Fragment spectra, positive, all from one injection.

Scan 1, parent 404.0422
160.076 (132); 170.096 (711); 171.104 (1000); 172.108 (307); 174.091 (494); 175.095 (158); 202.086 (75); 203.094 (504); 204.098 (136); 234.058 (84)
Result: No annotation. Elutes at 2050 s.

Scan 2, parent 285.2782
55.055 (156) "C4H7+"; 57.071 (1000) "C4H9+"; 69.071 (271) "C5H9+"; 71.086 (715) "C5H11+"; 83.086 (175) "C6H11+"; 85.102 (349) "C6H13+"; 89.060 (298); 95.086 (121) "C7H11+ (loss of C11H26O2)"; 97.102 (126) "C7H13+ (loss of C11H24O2)"; 103.076 (268) "C5H11O2+ (loss of C13H26)"
Result: Composition C18H37O2+; not identified further. Elutes at 2052 s.

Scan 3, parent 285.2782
55.055 (156) "C4H7+"; 57.071 (1000) "C4H9+"; 69.071 (214) "C5H9+"; 71.086 (586) "C5H11+"; 83.086 (193) "C6H11+"; 85.102 (337) "C6H13+"; 89.060 (325); 95.086 (132) "C7H11+ (loss of C11H26O2)"; 97.101 (111) "C7H13+ (loss of C11H24O2)"; 103.076 (222) "C5H11O2+ (loss of C13H26)"
Result: Composition C18H37O2+; not identified further. Class: Fatty Acyls. Elutes at 2049 s.

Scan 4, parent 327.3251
55.055 (129) "C4H7+"; 57.071 (1000) "C4H9+"; 69.071 (230) "C5H9+"; 71.086 (831) "C5H11+"; 83.086 (193) "C6H11+"; 85.102 (491) "C6H13+"; 89.060 (332); 103.076 (284) "C5H11O2+"; 117.091 (129) "C6H13O2+"; 285.278 (596) "C18H37O2+ (loss of C3H6)"
Result: Ion C21H43O2+, likely [M+H]+ of C21H42O2; structure open. Elutes at 2049 s.

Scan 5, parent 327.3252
57.071 (1000) "C4H9+"; 69.071 (200) "C5H9+"; 71.086 (712) "C5H11+"; 83.086 (221) "C6H11+"; 85.102 (475) "C6H13+"; 89.060 (411); 95.086 (144) "C7H11+"; 97.102 (155) "C7H13+"; 103.076 (279) "C5H11O2+"; 285.279 (593) "C18H37O2+ (loss of C3H6)"
Result: Ion C21H43O2+, likely [M+H]+ of C21H42O2; structure open. Class: Fatty Acyls. Elutes at 2046 s.

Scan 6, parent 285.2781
55.055 (161) "C4H7+"; 57.071 (1000) "C4H9+"; 69.071 (235) "C5H9+"; 71.086 (633) "C5H11+"; 81.070 (117) "C6H9+"; 83.086 (184) "C6H11+"; 85.102 (351) "C6H13+"; 89.060 (310); 95.086 (136) "C7H11+ (loss of C11H26O2)"; 103.076 (228) "C5H11O2+ (loss of C13H26)"
Result: Composition C18H37O2+; not identified further. Class: Fatty Acyls. Elutes at 2048 s.

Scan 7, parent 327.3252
57.071 (1000) "C4H9+"; 69.070 (264) "C5H9+"; 71.086 (811) "C5H11+"; 83.086 (179) "C6H11+"; 85.102 (482) "C6H13+"; 89.060 (417); 95.086 (144) "C7H11+"; 97.102 (159) "C7H13+"; 103.076 (340) "C5H11O2+"; 285.279 (495) "C18H37O2+ (loss of C3H6)"
Result: Ion C21H43O2+, likely [M+H]+ of C21H42O2; structure open. Elutes at 2047 s.

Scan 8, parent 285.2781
55.055 (170) "C4H7+"; 57.071 (1000) "C4H9+"; 69.071 (309) "C5H9+"; 71.086 (657) "C5H11+"; 83.086 (201) "C6H11+"; 85.102 (365) "C6H13+"; 89.060 (321); 95.086 (111) "C7H11+ (loss of C11H26O2)"; 97.102 (109) "C7H13+ (loss of C11H24O2)"; 103.076 (248) "C5H11O2+ (loss of C13H26)"
Result: Composition C18H37O2+; not identified further. Class: Fatty Acyls. Elutes at 2051 s.

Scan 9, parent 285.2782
55.055 (159) "C4H7+"; 57.071 (1000) "C4H9+"; 69.071 (220) "C5H9+"; 71.086 (684) "C5H11+"; 81.070 (135) "C6H9+"; 83.086 (210) "C6H11+"; 85.102 (357) "C6H13+"; 89.060 (307); 95.086 (134) "C7H11+ (loss of C11H26O2)"; 103.076 (221) "C5H11O2+ (loss of C13H26)"
Result: Composition C18H37O2+; not identified further. Class: Fatty Acyls. Elutes at 2048 s.

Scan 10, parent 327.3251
57.071 (1000) "C4H9+"; 69.071 (201) "C5H9+"; 71.086 (810) "C5H11+"; 83.086 (247) "C6H11+"; 85.102 (494) "C6H13+"; 89.060 (357); 97.102 (157) "C7H13+"; 103.076 (317) "C5H11O2+"; 117.091 (134) "C6H13O2+"; 285.279 (568) "C18H37O2+ (loss of C3H6)"
Result: Ion C21H43O2+, likely [M+H]+ of C21H42O2; structure open. Class: Fatty Acyls. Elutes at 2051 s.

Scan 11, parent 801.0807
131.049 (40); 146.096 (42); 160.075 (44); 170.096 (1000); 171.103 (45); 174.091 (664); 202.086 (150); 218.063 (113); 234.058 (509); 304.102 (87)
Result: No confident match or formula. Elutes at 2049 s.

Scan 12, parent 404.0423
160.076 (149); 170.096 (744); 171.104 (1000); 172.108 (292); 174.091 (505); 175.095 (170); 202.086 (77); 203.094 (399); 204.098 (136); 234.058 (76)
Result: Not annotated. Elutes at 2046 s.

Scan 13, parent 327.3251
57.071 (1000) "C4H9+"; 69.071 (199) "C5H9+"; 71.086 (830) "C5H11+"; 83.086 (224) "C6H11+"; 85.102 (540) "C6H13+"; 89.060 (392); 95.086 (143) "C7H11+"; 97.102 (161) "C7H13+"; 103.076 (310) "C5H11O2+"; 285.279 (564) "C18H37O2+ (loss of C3H6)"
Result: Ion C21H43O2+, likely [M+H]+ of C21H42O2; structure open. Class: Fatty Acyls. Elutes at 2049 s.

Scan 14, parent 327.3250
57.071 (1000) "C4H9+"; 69.071 (252) "C5H9+"; 71.086 (825) "C5H11+"; 83.086 (233) "C6H11+"; 85.102 (522) "C6H13+"; 89.060 (404); 95.086 (162) "C7H11+"; 97.102 (140) "C7H13+"; 103.076 (358) "C5H11O2+"; 285.279 (628) "C18H37O2+ (loss of C3H6)"
Result: Ion C21H43O2+, likely [M+H]+ of C21H42O2; structure open. Class: Fatty Acyls. Elutes at 2048 s.

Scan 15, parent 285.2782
55.055 (144) "C4H7+"; 57.071 (1000) "C4H9+"; 69.071 (263) "C5H9+"; 71.086 (758) "C5H11+"; 83.086 (206) "C6H11+"; 85.102 (317) "C6H13+"; 89.060 (334); 95.086 (151) "C7H11+ (loss of C11H26O2)"; 97.102 (112) "C7H13+ (loss of C11H24O2)"; 103.076 (290) "C5H11O2+ (loss of C13H26)"
Result: Composition C18H37O2+; not identified further. Class: Fatty Acyls. Elutes at 2050 s.

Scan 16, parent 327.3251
57.071 (1000) "C4H9+"; 69.071 (219) "C5H9+"; 71.086 (703) "C5H11+"; 81.070 (141) "C6H9+"; 83.086 (182) "C6H11+"; 85.102 (523) "C6H13+"; 89.060 (353); 97.102 (140) "C7H13+"; 103.076 (298) "C5H11O2+"; 285.279 (637) "C18H37O2+ (loss of C3H6)"
Result: Ion C21H43O2+, likely [M+H]+ of C21H42O2; structure open. Class: Fatty Acyls. Elutes at 2050 s.

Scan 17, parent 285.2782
55.055 (128) "C4H7+"; 57.071 (1000) "C4H9+"; 69.071 (250) "C5H9+"; 71.086 (628) "C5H11+"; 83.086 (216) "C6H11+"; 85.102 (387) "C6H13+"; 89.060 (293); 95.086 (112) "C7H11+ (loss of C11H26O2)"; 97.102 (123) "C7H13+ (loss of C11H24O2)"; 103.076 (234) "C5H11O2+ (loss of C13H26)"
Result: Composition C18H37O2+; not identified further. Class: Fatty Acyls. Elutes at 2047 s.

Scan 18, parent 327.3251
57.071 (1000) "C4H9+"; 69.070 (185) "C5H9+"; 71.086 (775) "C5H11+"; 83.086 (233) "C6H11+"; 85.102 (500) "C6H13+"; 89.060 (440); 98.985 (137); 103.076 (321) "C5H11O2+"; 117.091 (143) "C6H13O2+"; 285.278 (615) "C18H37O2+ (loss of C3H6)"
Result: Ion C21H43O2+, likely [M+H]+ of C21H42O2; structure open. Class: Fatty Acyls. Elutes at 2050 s.

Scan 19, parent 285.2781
55.055 (154) "C4H7+"; 57.071 (1000) "C4H9+"; 69.071 (264) "C5H9+"; 71.086 (727) "C5H11+"; 81.070 (124) "C6H9+"; 83.086 (221) "C6H11+"; 85.102 (345) "C6H13+"; 89.060 (354); 97.102 (121) "C7H13+ (loss of C11H24O2)"; 103.076 (266) "C5H11O2+ (loss of C13H26)"
Result: Composition C18H37O2+; not identified further. Elutes at 2051 s.

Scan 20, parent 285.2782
55.055 (130) "C4H7+"; 57.071 (1000) "C4H9+"; 69.071 (240) "C5H9+"; 71.086 (754) "C5H11+"; 83.086 (245) "C6H11+"; 85.102 (389) "C6H13+"; 89.060 (358); 95.086 (147) "C7H11+ (loss of C11H26O2)"; 97.102 (137) "C7H13+ (loss of C11H24O2)"; 103.076 (266) "C5H11O2+ (loss of C13H26)"
Result: Composition C18H37O2+; not identified further. Class: Fatty Acyls. Elutes at 2046 s.

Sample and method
Source given for the study: environmental samples
Study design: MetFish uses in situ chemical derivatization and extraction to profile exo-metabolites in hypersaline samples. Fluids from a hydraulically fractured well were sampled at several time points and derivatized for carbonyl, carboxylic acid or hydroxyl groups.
Method: carbonyl derivatization
Dataset: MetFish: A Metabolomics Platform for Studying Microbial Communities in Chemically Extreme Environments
